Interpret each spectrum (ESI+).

Scan(Spectrum="F1", Z="1+", Pepmass=480.3072, peakList={95.088: 131, 96.089: 88, 108.090: 82, 108.966: 97, 109.101: (255, "C8H13+"), 111.082: 78, 119.061: 83, 121.100: 102, 122.104: 148, 123.114: 74, 135.117: (89, "C10H15+"), 147.121: 74, 165.166: 108, 167.136: 76, 177.175: 71, 265.252: (136, "C18H33O+"), 266.252: 98, 308.294: (178, "C20H38NO+ loss of C3H9O6P"), 337.278: 86, 339.291: (1000, "C21H39O3+ loss of C2H8NO4P"), 340.292: 388, 408.177: 92})
Interpretation: Level 3: LPE 18:1 | C23H46NO7P | [M+H]+. Double-bond position and branching are not determined. RT = 410 s

Scan(Spectrum="F2", Z="1+", Pepmass=480.3089, peakList={91.053: (42, "C7H7+"), 93.072: 75, 97.064: 86, 98.984: (68, "H4O4P+"), 107.085: (59, "C8H11+"), 109.103: 72, 121.103: 85, 122.106: 96, 135.117: (61, "C10H15+"), 155.013: 86, 177.167: 61, 183.165: 46, 202.988: 44, 209.189: (56, "C14H25O+"), 223.074: 48, 247.242: (48, "C18H31+"), 308.295: (276, "C20H38NO+ loss of C3H9O6P"), 309.295: 102, 339.289: (1000, "C21H39O3+ loss of C2H8NO4P"), 339.341: 58, 340.292: 237, 341.295: 158})
Interpretation: Fragments are those of a lysophosphatidylethanolamine. Mass fits LPE 18:1, C23H46NO7P, as [M+H]+. The chain is known only by its carbons and double bonds. RT = 416 s

Scan(Spectrum="F3", Z="1+", Pepmass=764.5198, peakList={91.057: 52, 97.100: 53, 109.102: (56, "C8H13+"), 113.131: 53, 125.131: 51, 136.836: 53, 163.078: 66, 184.072: 360, 193.127: 51, 199.150: 74, 282.276: 53, 313.277: (101, "C22H35N+•"), 331.134: (53, "C22H19O3+"), 354.279: 53, 367.261: 52, 508.051: 51, 537.388: (56, "C28H58O7P+"), 621.477: 74, 623.498: 1000, 624.504: 554, 624.662: 53, 625.508: 120})
Interpretation: Composition C43H75NO8P+; not identified further. Class: Glycerophospholipids. Confidence 0.97. RT = 523 s

Scan(Spectrum="F4", Z="1+", Pepmass=806.5716, peakList={104.104: 90, 107.969: 82, 124.936: 69, 145.084: 69, 184.072: (1000, "C5H15NO4P+"), 186.077: 76, 193.080: 77, 197.070: 86, 201.117: 79, 218.067: 73, 229.964: 84, 312.061: 82, 344.952: 73, 383.085: 79, 451.317: (79, "C23H48O6P+"), 473.418: (76, "C28H57O5+"), 510.905: 88, 621.480: 76, 623.495: 96, 663.494: 79, 804.549: 174, 806.561: (194, "C46H81NO8P+ (precursor)")})
Interpretation: Fragments are those of a phosphatidylcholine. Mass fits PC 38:6, C46H80NO8P, as [M+H]+. Only the total of carbons and double bonds is known. RT = 577 s

Scan(Spectrum="F5", Z="1+", Pepmass=740.5219, peakList={93.859: 110, 117.052: 149, 137.127: 114, 164.009: 126, 203.124: 140, 203.175: 124, 207.147: 128, 223.083: (110, "C11H13NO4+•"), 239.236: (217, "C16H31O+"), 313.273: (713, "C19H37O3+"), 314.279: 217, 315.272: 110, 330.281: 112, 333.279: (153, "C22H37O2+"), 379.317: 116, 476.291: 118, 599.501: (1000, "C39H67O4+ loss of C2H8NO4P"), 600.357: 132, 600.512: (574, "C35H71NO4P+ loss of C6H4O4"), 624.078: 112, 685.419: 118, 736.457: 128})
Interpretation: PE 36:4, C41H74NO8P, [M+H]+; phosphatidylethanolamine by its class-specific fragments. RT = 619 s

Scan(Spectrum="F6", Z="1+", Pepmass=806.5665, peakList={87.047: 108, 92.909: 96, 104.108: 93, 132.988: 87, 144.938: 83, 184.072: (1000, "C5H15NO4P+"), 184.107: 93, 185.080: 111, 193.119: 83, 203.119: 90, 203.158: 79, 216.928: 93, 233.168: 83, 296.908: 77, 352.175: 89, 352.933: 80, 429.276: (90, "C23H42O5P+"), 478.324: 82, 502.900: 77, 788.966: 82, 805.044: 76, 806.562: (90, "C46H81NO8P+ (precursor)")})
Interpretation: phosphatidylcholine; PC 38:6; C46H80NO8P; [M+H]+. Only the total of carbons and double bonds is known. RT = 672 s

Scan(Spectrum="F7", Z="1+", Pepmass=806.5669, peakList={98.996: 91, 99.077: 96, 184.072: 1000, 185.081: (72, "C9H13O4+"), 215.170: 55, 279.160: (63, "C16H23O4+"), 300.890: 85, 311.955: 94, 383.287: 109, 387.224: 76, 389.264: 48, 391.279: 54, 399.230: 75, 401.187: (52, "C23H30O4P+"), 429.286: 69, 489.103: 69, 496.379: 58, 505.365: (78, "C27H54O6P+"), 564.400: (54, "C29H59NO7P+"), 659.438: 66, 804.606: 48, 806.561: (288, "C46H81NO8P+ (precursor)")})
Interpretation: Level 3: PC 38:6 | C46H80NO8P | [M+H]+. Only the total of carbons and double bonds is known. RT = 722 s

Scan(Spectrum="F8", Z="1+", Pepmass=538.5187, peakList={121.100: 78, 128.951: 92, 148.986: 81, 193.080: 94, 208.261: 80, 236.231: 96, 242.852: 84, 252.271: 168, 264.267: (1000, "C18H34N+"), 265.269: 256, 266.310: 81, 267.111: 78, 270.324: 78, 282.278: (171, "C18H36NO+"), 307.161: 101, 336.812: 134, 343.126: 83, 371.154: 80, 374.132: 78, 403.149: 87, 490.499: (85, "C33H64NO+ loss of CH4O2"), 502.511: 94})
Interpretation: Cer 18:1;O2/16:0, C34H67NO3, [M+H]+; ceramide by its class-specific fragments. Double-bond positions are not determined. RT = 769 s

Scan(Spectrum="F9", Z="1+", Pepmass=836.5175, peakList={140.068: 128, 184.073: (307, "C5H15NO4P+"), 186.012: 130, 186.128: (143, "C13H16N+"), 216.930: 145, 226.951: 385, 242.927: 135, 252.874: 130, 265.256: 147, 294.939: 213, 323.113: 118, 362.928: 257, 410.869: 116, 430.910: 305, 498.899: 139, 585.915: 126, 649.516: (276, "C43H69O4+ loss of C6H6NO4P"), 696.580: 124, 832.665: 192, 833.668: 328, 834.668: 143, 836.517: (1000, "C49H75NO8P+ (precursor)")})
Interpretation: Level 4: C49H75NO8P+. RT = 794 s

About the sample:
Sample origin: Mus musculus
Mass spectrometer: maXis
Preparation in this study: Tissue and swab extracts in ethanol-water (9:1) or methanol-water (1:1) with sulfa drug internal standards; reverse phase C18 LC-MS, ESI positive, maXis impact HD QTOF.
Sample: genotype: germ free; method: extraction methanol-water (1:1); C18 positive ESI; health: healthy; sex: female; extract: methanol-water (1:1)
Data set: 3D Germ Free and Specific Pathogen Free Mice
Tags: mouse
